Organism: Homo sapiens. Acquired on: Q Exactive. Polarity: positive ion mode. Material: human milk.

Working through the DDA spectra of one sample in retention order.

{"spectrum": 1, "precursor_mz": 154.0863, "charge_state": "1+", "rt_seconds": 45, "peakList": [[126.091,100,"C7H12NO+ (loss of CO)"],[108.044,32,"C6H6NO+ (loss of C2H6O)"],[126.055,25,"C6H8NO2+ (loss of C2H4)"],[154.086,8,"C8H12NO2+ (precursor)"],[127.095,8],[80.050,7,"C5H6N+ (loss of C3H6O2)"],[136.076,6,"C8H10NO+ (loss of H2O)"],[58.066,6,"C3H8N+ (loss of C5H4O2)"],[125.071,6],[69.034,5,"C4H5O+ (loss of C4H7NO)"],[81.034,5,"C5H5O+ (loss of C3H7NO)"],[67.055,5,"C5H7+ (loss of C3H5NO2)"],[109.101,4],[59.073,4],[98.060,4],[98.096,4],[81.070,3],[109.048,3],[109.029,3],[95.086,3],[95.049,3],[107.060,3]]}
Interpretation: Ion formula C8H12NO2+; adduct and structure open.

{"spectrum": 2, "precursor_mz": 216.1708, "charge_state": "1+", "rt_seconds": 48, "peakList": [[126.091,100,"C7H12NO+ (loss of C3H10N2O)"],[154.086,65],[81.034,14,"C5H5O+ (loss of C5H17N3O)"],[171.113,11,"C8H15N2O2+ (loss of C2H7N)"],[155.070,9],[173.081,8],[127.095,7],[111.044,7,"C6H7O2+ (loss of C4H15N3)"],[155.090,4],[175.087,4],[80.050,3],[199.096,3],[129.055,2],[188.071,2]]}
Interpretation: Ion formula C10H22N3O2+; adduct and structure open.

{"spectrum": 3, "precursor_mz": 250.1781, "charge_state": "1+", "rt_seconds": 241, "peakList": [[250.178,100,"C13H25NNaO2+ (precursor)"],[59.050,11,"C3H7O+ (loss of C10H18NNaO)"],[224.089,4],[81.070,4,"C6H9+ (loss of C7H16NNaO2)"],[79.996,4],[78.885,3],[72.095,3]]}
Interpretation: Ion formula C13H25NNaO2+; adduct and structure open. This ion alone may not settle the call.

{"spectrum": 4, "precursor_mz": 302.3056, "charge_state": "1+", "rt_seconds": 283, "peakList": [[302.306,100,"C18H40NO2+ (precursor)"],[88.076,11,"C4H10NO+"],[111.117,10,"C8H15+ (loss of C10H25NO2)"],[102.091,9,"C5H12NO+"],[106.086,8,"C4H12NO2+ (loss of C14H28)"],[284.295,7,"C18H38NO+ (loss of H2O)"],[81.070,5,"C6H9+"],[90.977,5],[69.909,5],[205.206,4],[87.016,4],[113.060,4],[57.070,4,"C4H9+"],[99.081,4,"C6H11O+"],[110.922,4],[125.832,4],[63.948,3]]}
Interpretation: Ion formula C18H40NO2+; adduct and structure open.
Candidates, with the chance of each: stearic acid, CCCCCCCCCCCCCCCCCC(=O)O as [M+NH4]+, p=0.30; 2,2'-(Tetradecylimino)diethanol, CCCCCCCCCCCCCCN(CCO)CCO as [M+H]+, p=0.20; other, p=0.50

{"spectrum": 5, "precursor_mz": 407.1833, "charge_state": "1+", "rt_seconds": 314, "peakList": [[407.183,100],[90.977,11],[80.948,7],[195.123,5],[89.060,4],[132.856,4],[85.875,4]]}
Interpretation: No annotation.

{"spectrum": 6, "precursor_mz": 428.3736, "charge_state": "1+", "rt_seconds": 320, "peakList": [[309.279,100,"C20H37O2+ (loss of C5H13NO2)"],[428.373,35,"C25H50NO4+ (precursor)"],[310.282,21],[133.065,20,"C9H9O+"],[95.086,8,"C7H11+"],[74.097,6,"C4H12N+"],[97.101,5,"C7H13+"],[69.070,5,"C5H9+"],[81.070,5,"C6H9+"],[119.086,5,"C9H11+"],[83.086,4,"C6H11+"],[109.101,4,"C8H13+"],[73.029,4],[250.088,4],[90.977,4],[290.322,4],[201.920,3],[53.994,3]]}
Interpretation: Ion formula C25H50NO4+; adduct and structure open.

{"spectrum": 7, "precursor_mz": 378.3579, "charge_state": "1+", "rt_seconds": 367, "peakList": [[89.060,100],[133.086,33],[151.097,33,"C6H15O4+"],[195.123,27],[57.070,6,"C4H9+"],[107.070,6,"C4H11O3+"],[90.063,6],[177.112,4],[71.086,4,"C5H11+"],[314.108,4],[266.917,4],[149.096,4],[193.905,4],[75.901,4],[275.248,3],[73.915,3],[60.056,3],[67.098,3],[57.066,3],[50.989,3]]}
Interpretation: Likely formula C21H44O4 ([M+NH4]+, ion C21H48NO4+). Likely class: Organooxygen compounds.
Candidates for C21H44O4 [M+NH4]+, with the chance of each: 2-[2-(2-pentadecoxyethoxy)ethoxy]ethanol, CCCCCCCCCCCCCCCOCCOCCOCCO, p=0.48; other, p=0.52

{"spectrum": 8, "precursor_mz": 374.3268, "charge_state": "1+", "rt_seconds": 390, "peakList": [[265.253,100,"C18H33O+ (loss of C3H11NO3)"],[95.086,79,"C7H11+"],[121.101,72,"C9H13+"],[339.290,71,"C21H39O3+ (loss of H2O + NH3)"],[335.167,69],[247.242,60,"C18H31+ (loss of C3H13NO4)"],[135.117,54,"C10H15+"],[81.070,54,"C6H9+"],[109.101,46,"C8H13+"],[97.101,44,"C7H13+"],[83.086,44,"C6H11+"],[69.070,41,"C5H9+"],[67.055,35,"C5H7+"],[149.133,35,"C11H17+"],[93.070,25,"C7H9+"],[107.086,24,"C8H11+"],[57.070,23,"C4H9+"],[123.117,21,"C9H15+"],[55.055,19,"C4H7+"],[163.148,18,"C12H19+"],[333.151,18],[71.086,14,"C5H11+"]]}
Interpretation: Ion formula C21H44NO4+; adduct and structure open. Likely class: Glycerolipids.

{"spectrum": 9, "precursor_mz": 298.2742, "charge_state": "1+", "rt_seconds": 393, "peakList": [[60.045,100,"C2H6NO+"],[184.889,24],[57.070,13,"C4H9+"],[89.060,11],[97.101,9,"C7H13+"],[83.086,8,"C6H11+"],[87.044,6,"C4H7O2+"],[107.981,6],[67.055,5,"C5H7+"],[52.078,5]]}
Interpretation: Ion formula C18H36NO2+; adduct and structure open.
Candidates for C18H35NO2 [M+H]+, with the chance of each: N-(2-oxoethyl)hexadecanamide, CCCCCCCCCCCCCCCC(=O)NCC=O, p=0.14; other, p=0.86

{"spectrum": 10, "precursor_mz": 638.5716, "charge_state": "1+", "rt_seconds": 404, "peakList": [[339.289,100,"C21H39O3+"],[95.085,21,"C7H11+"],[69.070,17,"C5H9+"],[97.101,16,"C7H13+"],[121.101,15,"C9H13+"],[83.086,13,"C6H11+"],[340.293,12],[81.070,9,"C6H9+"],[55.055,9,"C4H7+"],[67.055,8,"C5H7+"],[57.034,7,"C3H5O+"],[333.984,6],[399.774,6],[400.827,6],[76.975,6],[91.893,6],[324.261,6],[398.775,6],[234.886,5],[131.976,5],[66.958,5],[51.001,4]]}
Interpretation: Likely formula C39H72O5 ([M+NH4]+, ion C39H76NO5+). Likely class: Glycerolipids.

{"spectrum": 11, "precursor_mz": 762.6608, "charge_state": "1+", "rt_seconds": 483, "peakList": [[95.086,100,"C7H11+"],[81.070,83,"C6H9+"],[465.394,67,"C29H53O4+"],[57.070,62,"C4H9+"],[67.055,56,"C5H7+"],[467.410,39,"C29H55O4+"],[109.101,39,"C8H13+"],[71.086,37,"C5H11+"],[463.378,34,"C29H51O4+"],[69.070,33,"C5H9+"],[83.086,29,"C6H11+"],[466.397,28],[93.070,23,"C7H9+"],[121.101,22,"C9H13+"],[85.101,20,"C6H13+"],[135.117,19,"C10H15+"],[123.117,19,"C9H15+"],[127.112,18,"C8H15O+"],[491.410,17,"C31H55O4+"],[97.101,17,"C7H13+"],[107.086,17,"C8H11+"],[55.055,15,"C4H7+"]]}
Interpretation: Likely formula C47H84O6 ([M+NH4]+, ion C47H88NO6+). Likely class: Glycerolipids.
